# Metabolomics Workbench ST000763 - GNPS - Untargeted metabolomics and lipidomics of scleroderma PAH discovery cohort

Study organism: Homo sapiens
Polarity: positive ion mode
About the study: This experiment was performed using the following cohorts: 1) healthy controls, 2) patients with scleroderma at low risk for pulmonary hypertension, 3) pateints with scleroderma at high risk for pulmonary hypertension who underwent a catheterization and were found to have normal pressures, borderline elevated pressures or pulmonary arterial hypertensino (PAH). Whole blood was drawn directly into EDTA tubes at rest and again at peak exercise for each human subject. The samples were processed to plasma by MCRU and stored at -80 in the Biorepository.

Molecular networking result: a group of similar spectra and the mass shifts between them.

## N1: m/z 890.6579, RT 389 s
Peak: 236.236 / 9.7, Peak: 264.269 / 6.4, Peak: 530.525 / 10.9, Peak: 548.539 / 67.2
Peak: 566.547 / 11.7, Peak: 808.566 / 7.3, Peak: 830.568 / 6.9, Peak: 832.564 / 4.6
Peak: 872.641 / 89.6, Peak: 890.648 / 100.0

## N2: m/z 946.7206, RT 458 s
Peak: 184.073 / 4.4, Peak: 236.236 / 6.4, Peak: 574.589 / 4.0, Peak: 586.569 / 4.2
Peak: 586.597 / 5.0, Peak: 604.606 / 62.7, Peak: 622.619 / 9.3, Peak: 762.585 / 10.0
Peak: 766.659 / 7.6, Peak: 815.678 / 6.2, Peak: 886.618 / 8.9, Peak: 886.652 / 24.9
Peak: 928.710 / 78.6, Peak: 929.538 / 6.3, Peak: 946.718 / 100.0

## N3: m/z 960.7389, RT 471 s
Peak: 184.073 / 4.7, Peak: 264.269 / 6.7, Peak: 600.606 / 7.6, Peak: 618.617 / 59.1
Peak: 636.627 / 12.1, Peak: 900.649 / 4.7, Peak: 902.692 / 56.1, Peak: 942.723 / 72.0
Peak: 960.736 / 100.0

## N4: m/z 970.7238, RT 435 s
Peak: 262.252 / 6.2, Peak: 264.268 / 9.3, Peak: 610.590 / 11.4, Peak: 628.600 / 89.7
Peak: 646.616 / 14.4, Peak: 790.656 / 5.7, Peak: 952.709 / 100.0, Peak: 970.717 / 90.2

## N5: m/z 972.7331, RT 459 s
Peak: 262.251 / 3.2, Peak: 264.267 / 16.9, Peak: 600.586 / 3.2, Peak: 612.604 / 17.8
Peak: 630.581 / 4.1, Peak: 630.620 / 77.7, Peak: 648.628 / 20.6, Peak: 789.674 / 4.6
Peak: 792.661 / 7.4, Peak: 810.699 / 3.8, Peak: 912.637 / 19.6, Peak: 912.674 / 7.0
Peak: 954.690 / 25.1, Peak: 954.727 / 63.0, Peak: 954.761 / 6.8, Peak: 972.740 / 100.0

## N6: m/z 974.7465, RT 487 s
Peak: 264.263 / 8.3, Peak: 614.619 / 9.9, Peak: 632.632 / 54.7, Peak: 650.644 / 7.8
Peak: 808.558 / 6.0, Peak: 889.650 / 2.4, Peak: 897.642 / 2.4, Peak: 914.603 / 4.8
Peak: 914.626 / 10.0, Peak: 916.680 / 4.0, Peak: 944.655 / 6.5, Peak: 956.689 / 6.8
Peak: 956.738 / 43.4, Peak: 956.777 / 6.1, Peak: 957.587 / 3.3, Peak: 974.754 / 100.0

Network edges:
N4 - N1: 80.066 (+C6H8)
N2 - N1: 56.063 (+C4H8)
N5 - N1: 82.075 (+C6H10)
N3 - N1: 70.081 (+C5H10)
N6 - N1: 84.089 (+C6H12)

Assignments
N4: Likely formula C54H99NO13 ([M+H]+, ion C54H100NO13+). Likely class: Sphingolipids.
N1: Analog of Hex2Cer 38:1;O2; mass difference -28.0313, -C2H4. So [M+H]+ of C48H91NO13. Treat the relationship as a lead only.
N2: Likely formula C52H99NO13 ([M+H]+, ion C52H100NO13+). Likely class: Sphingolipids.
N5: Diagnostic: 264.267 d18:1 sphingoid base. C54H101NO13, [M+H]+: Hex2Cer 18:1;O2/24:1 or an isomer (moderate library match). Double-bond positions are not determined.
N3: Likely formula C53H101NO13 ([M+H]+, ion C53H102NO13+).
N6: Likely formula C54H103NO13 ([M+H]+, ion C54H104NO13+). Likely class: Sphingolipids.
